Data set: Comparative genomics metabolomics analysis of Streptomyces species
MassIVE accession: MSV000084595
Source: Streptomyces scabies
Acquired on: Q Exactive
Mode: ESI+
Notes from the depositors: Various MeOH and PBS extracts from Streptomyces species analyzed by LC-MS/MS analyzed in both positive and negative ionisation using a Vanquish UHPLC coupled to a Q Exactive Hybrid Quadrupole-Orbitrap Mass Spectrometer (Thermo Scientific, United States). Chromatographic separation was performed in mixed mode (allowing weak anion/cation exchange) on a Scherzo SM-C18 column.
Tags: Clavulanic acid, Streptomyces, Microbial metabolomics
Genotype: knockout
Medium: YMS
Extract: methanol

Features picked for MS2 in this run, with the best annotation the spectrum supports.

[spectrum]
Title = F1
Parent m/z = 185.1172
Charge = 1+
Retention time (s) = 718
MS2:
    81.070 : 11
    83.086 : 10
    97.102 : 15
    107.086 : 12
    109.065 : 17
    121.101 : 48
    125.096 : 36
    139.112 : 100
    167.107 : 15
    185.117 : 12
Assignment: The ion is C10H17O3+. Estimated probability 1.00.

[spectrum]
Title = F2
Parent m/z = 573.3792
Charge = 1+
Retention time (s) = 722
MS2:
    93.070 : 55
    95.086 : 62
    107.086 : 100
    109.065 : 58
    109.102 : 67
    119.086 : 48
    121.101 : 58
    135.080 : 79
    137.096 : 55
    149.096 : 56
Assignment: Level 3: related to the [M+H-H2O]+ ion of alisol A 24-acetate, CC(=O)OC(C(O)CC(C)C1=C2CC(O)C3C4(C)CCC(=O)C(C)(C)C4CCC3(C)C2(C)CC1)C(C)(C)O, with +C2H2O2 (+58.0055 Da). (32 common, 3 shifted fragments) Ion formula C34H53O7+. Treat the relationship as a lead only.

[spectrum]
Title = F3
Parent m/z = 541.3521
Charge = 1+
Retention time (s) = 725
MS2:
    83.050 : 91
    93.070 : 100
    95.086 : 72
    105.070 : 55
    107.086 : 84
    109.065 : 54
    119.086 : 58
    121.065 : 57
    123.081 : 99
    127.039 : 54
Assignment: The ion is C33H49O6+. Estimated probability 0.98.

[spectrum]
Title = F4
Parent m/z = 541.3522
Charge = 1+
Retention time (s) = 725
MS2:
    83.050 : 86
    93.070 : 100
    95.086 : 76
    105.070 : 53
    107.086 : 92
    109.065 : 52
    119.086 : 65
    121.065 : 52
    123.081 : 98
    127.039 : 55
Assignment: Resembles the [M+H-2H2O]+ spectrum of Cucurbitacin IIb (CC(C)(O)CCC(=O)C(C)(O)C1C(O)CC2(C)C3CC=C4C(CC(O)C(O)C4(C)C)C3(C)C(=O)CC12C, m/z 485.3262); the precursor differs by +C3H4O. 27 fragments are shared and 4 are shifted. That gives C33H49O6+. The link is tentative.

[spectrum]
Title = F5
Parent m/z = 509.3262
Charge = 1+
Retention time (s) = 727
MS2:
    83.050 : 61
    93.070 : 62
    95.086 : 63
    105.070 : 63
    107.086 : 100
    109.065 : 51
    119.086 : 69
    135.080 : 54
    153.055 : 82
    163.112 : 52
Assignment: Ion formula probably C32H45O5+. Estimated probability 0.79.

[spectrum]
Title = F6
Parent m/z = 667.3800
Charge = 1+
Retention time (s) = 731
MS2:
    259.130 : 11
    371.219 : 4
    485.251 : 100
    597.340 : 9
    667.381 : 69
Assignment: Ion C37H56NaO9+, likely [M+Na]+ of C37H56O9; structure open. Estimated probability 0.98.

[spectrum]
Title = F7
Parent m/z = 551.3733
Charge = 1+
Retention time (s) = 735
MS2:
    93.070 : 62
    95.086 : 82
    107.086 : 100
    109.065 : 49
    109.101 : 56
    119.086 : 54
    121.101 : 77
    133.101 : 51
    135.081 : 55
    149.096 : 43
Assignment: The ion is C35H51O5+. Estimated probability 0.99.

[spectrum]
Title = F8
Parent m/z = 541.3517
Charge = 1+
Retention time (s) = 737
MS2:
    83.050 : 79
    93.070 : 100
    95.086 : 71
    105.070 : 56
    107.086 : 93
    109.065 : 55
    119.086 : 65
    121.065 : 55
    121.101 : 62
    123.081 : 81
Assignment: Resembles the [M+H-2H2O]+ spectrum of Cucurbitacin IIb (CC(C)(O)CCC(=O)C(C)(O)C1C(O)CC2(C)C3CC=C4C(CC(O)C(O)C4(C)C)C3(C)C(=O)CC12C, m/z 485.3262); the precursor differs by +C3H4O. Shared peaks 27, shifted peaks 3. Ion formula C33H49O6+. The formula is firmer than the structure.

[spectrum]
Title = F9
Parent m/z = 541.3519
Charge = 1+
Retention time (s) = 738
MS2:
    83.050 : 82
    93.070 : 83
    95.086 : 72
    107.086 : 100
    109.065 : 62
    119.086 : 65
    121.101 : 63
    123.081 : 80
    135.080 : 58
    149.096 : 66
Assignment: Level 3: related to the [M+H-2H2O]+ ion of Cucurbitacin IIb, CC(C)(O)CCC(=O)C(C)(O)C1C(O)CC2(C)C3CC=C4C(CC(O)C(O)C4(C)C)C3(C)C(=O)CC12C, with +C3H4O (+56.0262 Da). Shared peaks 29, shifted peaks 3. Ion formula C33H49O6+. The scaffold is a hypothesis.

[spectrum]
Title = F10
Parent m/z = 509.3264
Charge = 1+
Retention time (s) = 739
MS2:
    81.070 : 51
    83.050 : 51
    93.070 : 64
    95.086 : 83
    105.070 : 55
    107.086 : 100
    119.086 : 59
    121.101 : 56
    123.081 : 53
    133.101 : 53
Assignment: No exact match. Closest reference: a known compound, C#CCOC(=O)C1(C)CCC2(C)CCC3(C)C(=C2C1)CC(=O)C1C2(C)CCC(OC(C)=O)C(C)(C)C2CCC13C ([M+H]+ 551.3731), shifted by -42.0470 (-C3H6). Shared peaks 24, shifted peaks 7. That gives C32H44O5 ([M+H]+). The formula is firmer than the structure.

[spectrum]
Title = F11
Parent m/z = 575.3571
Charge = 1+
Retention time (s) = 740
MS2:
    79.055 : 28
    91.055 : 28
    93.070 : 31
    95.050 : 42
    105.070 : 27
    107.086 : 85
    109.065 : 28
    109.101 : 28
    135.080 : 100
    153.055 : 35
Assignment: Ion formula probably C33H51O8+. Estimated probability 0.51.

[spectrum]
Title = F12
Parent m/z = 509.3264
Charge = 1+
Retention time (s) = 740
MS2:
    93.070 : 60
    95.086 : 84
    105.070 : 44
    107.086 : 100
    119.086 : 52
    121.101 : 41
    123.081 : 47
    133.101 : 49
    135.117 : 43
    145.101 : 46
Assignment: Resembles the [M+H-H2O]+ spectrum of Alisol F 24-acetate (CC(=O)OC(C1CC(C)C2=C3CC(O)C4C5(C)CCC(=O)C(C)(C)C5CCC4(C)C3(C)CC2O1)C(C)(C)O, m/z 513.3575); the precursor differs by -H4. 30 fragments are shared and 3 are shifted. That gives C32H45O5+. The scaffold is a hypothesis.

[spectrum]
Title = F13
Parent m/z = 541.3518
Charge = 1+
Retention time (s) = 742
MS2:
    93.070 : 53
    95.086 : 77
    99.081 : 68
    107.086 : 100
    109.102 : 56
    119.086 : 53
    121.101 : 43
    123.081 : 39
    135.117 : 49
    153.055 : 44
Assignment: The ion is C33H49O6+. Estimated probability 0.98.

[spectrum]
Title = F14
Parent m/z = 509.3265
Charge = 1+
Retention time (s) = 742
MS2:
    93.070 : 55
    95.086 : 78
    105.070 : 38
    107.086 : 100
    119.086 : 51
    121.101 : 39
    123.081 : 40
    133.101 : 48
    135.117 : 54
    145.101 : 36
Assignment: Level 3: related to the [M+H-H2O]+ ion of Alisol F 24-acetate, CC(=O)OC(C1CC(C)C2=C3CC(O)C4C5(C)CCC(=O)C(C)(C)C5CCC4(C)C3(C)CC2O1)C(C)(C)O, with -H4 (-4.0313 Da). 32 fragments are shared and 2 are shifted. That gives C32H45O5+. The formula is firmer than the structure.

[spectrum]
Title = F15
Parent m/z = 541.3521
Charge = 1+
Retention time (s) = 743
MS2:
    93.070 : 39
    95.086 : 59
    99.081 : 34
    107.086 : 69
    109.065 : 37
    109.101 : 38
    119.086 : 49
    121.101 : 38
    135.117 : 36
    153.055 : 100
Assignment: The ion is C33H49O6+. Estimated probability 0.98.

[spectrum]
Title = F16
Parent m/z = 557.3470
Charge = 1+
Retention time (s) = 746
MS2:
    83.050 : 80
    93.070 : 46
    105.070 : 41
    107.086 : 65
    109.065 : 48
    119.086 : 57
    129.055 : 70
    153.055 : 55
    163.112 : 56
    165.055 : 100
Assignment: Level 3: related to the [M+H]+ ion of Enoxolone, CC1(C(=O)O)CCC2(C)CCC3(C)C(=C2C1)CC(=O)C1C2(C)CCC(O)C(C)(C)C2CCC13C, with +C3H2O3 (+86.0004 Da). (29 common, 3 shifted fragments) So [M+H]+ of C33H48O7. Treat the relationship as a lead only.

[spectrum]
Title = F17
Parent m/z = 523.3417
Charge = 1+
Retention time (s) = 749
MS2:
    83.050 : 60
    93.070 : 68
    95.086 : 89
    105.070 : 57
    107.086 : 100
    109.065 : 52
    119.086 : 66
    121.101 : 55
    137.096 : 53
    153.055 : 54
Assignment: Ion formula probably C33H47O5+. Estimated probability 0.78.

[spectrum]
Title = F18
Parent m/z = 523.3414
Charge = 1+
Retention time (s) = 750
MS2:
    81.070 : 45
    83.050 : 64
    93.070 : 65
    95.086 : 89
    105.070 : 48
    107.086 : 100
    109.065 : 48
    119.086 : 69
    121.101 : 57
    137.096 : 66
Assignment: Ion formula probably C33H47O5+. Estimated probability 0.78.

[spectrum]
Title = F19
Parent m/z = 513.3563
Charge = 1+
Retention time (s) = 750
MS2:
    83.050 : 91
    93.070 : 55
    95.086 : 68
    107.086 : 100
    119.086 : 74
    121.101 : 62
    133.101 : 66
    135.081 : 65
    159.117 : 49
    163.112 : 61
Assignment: The ion is C32H49O5+. Estimated probability 0.98.

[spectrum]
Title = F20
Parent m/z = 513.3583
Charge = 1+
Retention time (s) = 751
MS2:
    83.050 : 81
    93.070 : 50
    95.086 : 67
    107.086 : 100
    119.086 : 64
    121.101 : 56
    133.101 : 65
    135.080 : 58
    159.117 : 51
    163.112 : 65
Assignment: The ion is C32H49O5+. Estimated probability 0.98.

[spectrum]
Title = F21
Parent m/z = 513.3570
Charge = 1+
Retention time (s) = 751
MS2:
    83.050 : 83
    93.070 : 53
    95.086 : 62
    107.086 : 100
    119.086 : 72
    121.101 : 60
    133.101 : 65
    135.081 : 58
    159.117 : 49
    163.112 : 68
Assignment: The ion is C32H49O5+. Likely class: Prenol lipids. Estimated probability 0.98.

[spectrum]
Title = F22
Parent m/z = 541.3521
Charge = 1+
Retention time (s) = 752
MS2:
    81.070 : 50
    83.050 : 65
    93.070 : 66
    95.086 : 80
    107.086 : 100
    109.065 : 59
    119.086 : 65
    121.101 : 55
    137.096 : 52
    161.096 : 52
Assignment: The ion is C33H49O6+. Estimated probability 0.98.

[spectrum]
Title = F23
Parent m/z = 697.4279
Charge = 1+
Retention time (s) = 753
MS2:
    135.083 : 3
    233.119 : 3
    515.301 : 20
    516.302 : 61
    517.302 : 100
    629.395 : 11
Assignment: No confident match or formula.

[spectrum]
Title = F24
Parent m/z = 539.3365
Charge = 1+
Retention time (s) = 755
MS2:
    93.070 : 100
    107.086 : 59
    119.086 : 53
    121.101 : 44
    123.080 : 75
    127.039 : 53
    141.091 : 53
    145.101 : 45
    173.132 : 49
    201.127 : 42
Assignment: Ion formula probably C33H47O6+. Estimated probability 0.79.

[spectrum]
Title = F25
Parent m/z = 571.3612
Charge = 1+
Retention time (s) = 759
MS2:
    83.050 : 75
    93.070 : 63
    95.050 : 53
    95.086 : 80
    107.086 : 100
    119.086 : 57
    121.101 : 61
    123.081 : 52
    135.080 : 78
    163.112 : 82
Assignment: Ion C34H51O7+, likely [M+H]+ of C34H50O7; structure open. Estimated probability 0.99.
Chance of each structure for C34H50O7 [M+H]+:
  carbenoxolone, CC1(C(=O)O)CCC2(C)CCC3(C)C(=CC(=O)C4C5(C)CCC(OC(=O)CCC(=O)O)C(C)(C)C5CCC43C)C2C1 (11%)
  not listed (89%)

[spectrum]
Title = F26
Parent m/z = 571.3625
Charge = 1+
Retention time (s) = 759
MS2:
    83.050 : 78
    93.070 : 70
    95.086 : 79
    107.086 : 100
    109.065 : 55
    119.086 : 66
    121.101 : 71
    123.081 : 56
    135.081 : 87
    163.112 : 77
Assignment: Ion C34H51O7+, likely [M+H]+ of C34H50O7; structure open. Estimated probability 0.99.
Chance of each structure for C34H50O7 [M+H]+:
  carbenoxolone, CC1(C(=O)O)CCC2(C)CCC3(C)C(=CC(=O)C4C5(C)CCC(OC(=O)CCC(=O)O)C(C)(C)C5CCC43C)C2C1 (11%)
  not listed (89%)

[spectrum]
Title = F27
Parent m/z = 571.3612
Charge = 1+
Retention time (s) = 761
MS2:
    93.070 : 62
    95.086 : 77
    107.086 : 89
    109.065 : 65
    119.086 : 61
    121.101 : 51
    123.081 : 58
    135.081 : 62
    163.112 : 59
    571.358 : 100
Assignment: Level 3: C34H50O7 | [M+H]+ | carbenoxolone or isomer | O=C(O)CCC(=O)OC1CCC2(C)C(CCC3(C)C2C(=O)C=C2C4CC(C)(C(=O)O)CCC4(C)CCC23C)C1(C)C. Compound class: Lipids and lipid-like molecules / Prenol lipids.

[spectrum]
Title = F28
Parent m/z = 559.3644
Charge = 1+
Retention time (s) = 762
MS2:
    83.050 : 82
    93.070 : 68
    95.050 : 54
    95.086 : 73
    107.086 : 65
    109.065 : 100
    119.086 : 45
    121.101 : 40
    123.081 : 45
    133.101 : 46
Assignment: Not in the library, but it fragments like carbenoxolone (CC1(C(=O)O)CCC2(C)CCC3(C)C(=CC(=O)C4C5(C)CCC(OC(=O)CCC(=O)O)C(C)(C)C5CCC43C)C2C1) offset by -12.0000 = -C. (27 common, 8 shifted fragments) Formula C33H50O7, [M+H]+. The link is tentative.

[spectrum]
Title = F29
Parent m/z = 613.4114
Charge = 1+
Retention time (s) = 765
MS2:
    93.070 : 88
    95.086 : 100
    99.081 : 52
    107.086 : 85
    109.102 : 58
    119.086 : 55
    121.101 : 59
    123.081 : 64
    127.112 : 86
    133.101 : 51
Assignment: Level 3: related to the [M+H]+ ion of carbenoxolone, CC1(C(=O)O)CCC2(C)CCC3(C)C(=CC(=O)C4C5(C)CCC(OC(=O)CCC(=O)O)C(C)(C)C5CCC43C)C2C1, with +C3H6 (+42.0470 Da). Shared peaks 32, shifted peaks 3. Formula C37H56O7, [M+H]+. The formula is firmer than the structure.

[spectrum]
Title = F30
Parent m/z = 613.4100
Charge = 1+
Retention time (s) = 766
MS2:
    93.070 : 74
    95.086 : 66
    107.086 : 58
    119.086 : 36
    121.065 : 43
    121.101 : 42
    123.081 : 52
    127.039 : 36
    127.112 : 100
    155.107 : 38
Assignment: Ion C37H57O7+, likely [M+H]+ of C37H56O7; structure open. Estimated probability 0.79.

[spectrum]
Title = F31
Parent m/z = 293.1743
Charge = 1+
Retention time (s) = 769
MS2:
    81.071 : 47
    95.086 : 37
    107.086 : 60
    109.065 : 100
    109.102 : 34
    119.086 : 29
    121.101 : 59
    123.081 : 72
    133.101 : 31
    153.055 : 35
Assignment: The ion is C17H25O4+. Estimated probability 0.99.

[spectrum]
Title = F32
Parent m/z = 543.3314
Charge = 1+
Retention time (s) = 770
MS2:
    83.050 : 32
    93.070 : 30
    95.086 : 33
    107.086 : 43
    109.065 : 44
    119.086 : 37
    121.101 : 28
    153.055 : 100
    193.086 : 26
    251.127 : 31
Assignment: Ion C32H47O7+, likely [M+H]+ of C32H46O7; structure open. Estimated probability 0.77.

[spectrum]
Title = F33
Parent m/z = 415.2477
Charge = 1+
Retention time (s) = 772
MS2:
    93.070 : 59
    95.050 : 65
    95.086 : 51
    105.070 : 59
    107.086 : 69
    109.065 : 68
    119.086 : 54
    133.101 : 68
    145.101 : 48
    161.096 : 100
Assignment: The ion is C25H35O5+. Estimated probability 0.98.

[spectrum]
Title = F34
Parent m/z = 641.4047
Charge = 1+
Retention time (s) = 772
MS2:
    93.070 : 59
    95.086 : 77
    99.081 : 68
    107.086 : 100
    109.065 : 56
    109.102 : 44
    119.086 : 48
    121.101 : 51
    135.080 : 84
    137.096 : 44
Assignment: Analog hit: carbenoxolone | CC1(C(=O)O)CCC2(C)CCC3(C)C(=CC(=O)C4C5(C)CCC(OC(=O)CCC(=O)O)C(C)(C)C5CCC43C)C2C1 | [M+H]+ | delta +70.0419 | +C4H6O. 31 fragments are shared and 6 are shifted. So [M+H]+ of C38H56O8. The formula is firmer than the structure.

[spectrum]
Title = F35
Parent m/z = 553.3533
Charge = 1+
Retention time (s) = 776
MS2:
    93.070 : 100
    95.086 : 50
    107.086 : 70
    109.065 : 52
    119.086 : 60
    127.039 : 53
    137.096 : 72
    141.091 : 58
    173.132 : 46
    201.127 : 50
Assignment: The ion is C34H49O6+. Estimated probability 0.93.

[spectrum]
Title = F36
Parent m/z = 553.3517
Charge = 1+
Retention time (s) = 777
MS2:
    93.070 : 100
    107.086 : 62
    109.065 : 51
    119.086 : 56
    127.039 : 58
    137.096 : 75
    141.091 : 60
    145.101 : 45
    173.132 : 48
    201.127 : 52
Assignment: The ion is C34H49O6+. Estimated probability 0.93.

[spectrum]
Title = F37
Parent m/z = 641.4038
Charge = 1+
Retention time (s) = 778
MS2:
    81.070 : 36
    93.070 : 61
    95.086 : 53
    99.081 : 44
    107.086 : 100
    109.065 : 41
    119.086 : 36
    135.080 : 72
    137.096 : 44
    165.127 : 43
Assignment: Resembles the [M+H]+ spectrum of carbenoxolone (CC1(C(=O)O)CCC2(C)CCC3(C)C(=CC(=O)C4C5(C)CCC(OC(=O)CCC(=O)O)C(C)(C)C5CCC43C)C2C1, m/z 571.3629); the precursor differs by +C4H6O. (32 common, 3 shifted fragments) So [M+H]+ of C38H56O8. The formula is firmer than the structure.

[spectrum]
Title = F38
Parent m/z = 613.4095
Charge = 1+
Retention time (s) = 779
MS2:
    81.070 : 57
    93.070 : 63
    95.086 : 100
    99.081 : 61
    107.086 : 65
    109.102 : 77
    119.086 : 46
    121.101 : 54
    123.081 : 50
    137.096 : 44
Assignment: The ion is C37H57O7+. Estimated probability 0.93.
